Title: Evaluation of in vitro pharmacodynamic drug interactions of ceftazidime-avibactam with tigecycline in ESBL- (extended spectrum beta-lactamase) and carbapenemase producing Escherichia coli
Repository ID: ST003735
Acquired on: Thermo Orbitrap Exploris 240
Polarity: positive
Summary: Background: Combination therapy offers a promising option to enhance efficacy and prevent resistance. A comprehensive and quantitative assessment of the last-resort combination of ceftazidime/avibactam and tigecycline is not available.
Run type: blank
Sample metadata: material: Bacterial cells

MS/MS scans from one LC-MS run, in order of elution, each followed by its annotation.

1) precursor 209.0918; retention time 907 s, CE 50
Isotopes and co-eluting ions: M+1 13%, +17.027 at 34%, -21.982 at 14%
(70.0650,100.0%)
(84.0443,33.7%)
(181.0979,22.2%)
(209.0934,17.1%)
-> Composition C10H13N2O3+; not identified further. Class: Carboxylic acids and derivatives. (p = 1.00).
Structure candidates, most likely first: 1,7-diazatricyclo[7.3.0.03,7]dodecane-2,6,8-trione, O=C1C2CCC(=O)N2C(=O)C2CCCN12 as [M+H]+: 0.21 | Cyclo(Pro-Glu), O=C(O)CCC1NC(=O)C2CCCN2C1=O as [M+H-H2O]+: 0.10 | PyroGlu-Pro, O=C1CCC(C(=O)N2CCCC2C(=O)O)N1 as [M+H-H2O]+: 0.06 | something else: 0.63

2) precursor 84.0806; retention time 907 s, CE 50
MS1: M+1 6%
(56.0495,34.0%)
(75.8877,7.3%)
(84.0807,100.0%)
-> Composition C5H10N+; not identified further. May be an in-source fragment. (p = 1.00)

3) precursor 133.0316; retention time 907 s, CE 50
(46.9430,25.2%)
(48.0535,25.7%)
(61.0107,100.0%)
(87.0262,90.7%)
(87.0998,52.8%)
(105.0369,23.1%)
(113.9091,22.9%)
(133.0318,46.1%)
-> Composition C5H9O2S+; not identified further. (p = 0.99)

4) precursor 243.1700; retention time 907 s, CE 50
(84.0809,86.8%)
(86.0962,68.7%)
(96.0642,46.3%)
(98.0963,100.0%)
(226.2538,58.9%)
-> Peaks explained: 98.0963 C6H12N+, 86.0962 C5H12N+, 84.0809 C5H10N+. Composition C12H23N2O3+; not identified further. Class: Carboxylic acids and derivatives. (p = 0.99)

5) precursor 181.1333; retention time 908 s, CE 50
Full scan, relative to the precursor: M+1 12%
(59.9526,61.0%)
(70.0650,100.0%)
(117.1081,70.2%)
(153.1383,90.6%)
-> Composition C10H17N2O+; not identified further. (p = 0.93).
Structure candidates for C10H16N2O [M+H]+, most likely first: Smipine, O=CN1CCCCC1C1=NCCC1: 0.28 | 2-(3,4-dihydro-2H-pyrrol-4-yl)piperidine-1-carbaldehyde, O=CN1CCCCC1C1C=NCC1: 0.27 | something else: 0.45

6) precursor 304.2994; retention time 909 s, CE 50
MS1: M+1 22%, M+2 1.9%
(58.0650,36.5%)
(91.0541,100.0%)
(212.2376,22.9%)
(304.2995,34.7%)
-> Benzododecinium, CCCCCCCCCCCC[N+](C)(C)Cc1ccccc1 or a close isomer (C21H38N, [M]+). Class: Benzene and substituted derivatives. (p = 0.97).
Structure candidates for C21H38N [M]+, most likely first: Benzododecinium, CCCCCCCCCCCC[N+](C)(C)Cc1ccccc1: 0.97 | something else: 0.03

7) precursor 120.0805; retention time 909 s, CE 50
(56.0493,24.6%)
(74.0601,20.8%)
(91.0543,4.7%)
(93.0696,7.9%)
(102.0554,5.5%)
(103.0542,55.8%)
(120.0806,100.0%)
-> Assigned ions: 103.0542 C8H7+, 56.0493 C3H6N+. Composition C8H10N+; not identified further. May be an in-source fragment. (p = 1.00)

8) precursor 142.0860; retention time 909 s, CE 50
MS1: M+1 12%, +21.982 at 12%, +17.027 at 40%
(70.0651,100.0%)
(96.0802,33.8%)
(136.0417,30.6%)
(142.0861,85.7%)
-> Composition C7H12NO2+; not identified further. (p = 0.99)

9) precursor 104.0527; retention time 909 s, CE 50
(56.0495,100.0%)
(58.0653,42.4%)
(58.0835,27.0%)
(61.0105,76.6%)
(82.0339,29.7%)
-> Assigned ions: 61.0105 C2H5S+, 58.0653 C3H8N+, 56.0495 C3H6N+. Composition C4H10NS+; not identified further. May be an in-source fragment. (p = 1.00)

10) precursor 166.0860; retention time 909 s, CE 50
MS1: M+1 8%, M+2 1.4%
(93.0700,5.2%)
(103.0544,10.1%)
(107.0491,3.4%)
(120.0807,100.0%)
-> Neutral formula C9H11NO2 ([M+H]+); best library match Phenylalanine, SMILES NC(Cc1ccccc1)C(=O)O. A positional isomer or stereoisomer could give the same spectrum. Class: Organic acids and derivatives > Carboxylic acids and derivatives.

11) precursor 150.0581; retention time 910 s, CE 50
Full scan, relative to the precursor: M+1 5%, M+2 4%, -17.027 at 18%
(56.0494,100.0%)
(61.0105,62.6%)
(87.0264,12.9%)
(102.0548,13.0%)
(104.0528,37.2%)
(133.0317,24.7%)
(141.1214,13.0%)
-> Level 2: Methionine | C5H11NO2S | [M+H]+ | C(CSC)C(N)C(=O)O. Belongs to Organic acids and derivatives / Carboxylic acids and derivatives.

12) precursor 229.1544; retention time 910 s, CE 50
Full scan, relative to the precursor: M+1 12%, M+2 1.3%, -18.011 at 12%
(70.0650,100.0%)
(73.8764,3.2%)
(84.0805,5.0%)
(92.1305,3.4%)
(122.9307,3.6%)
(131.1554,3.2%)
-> Assigned ions: 84.0805 C5H10N+, 70.0650 C4H8N+. Composition C11H21N2O3+; not identified further. (p = 0.92)
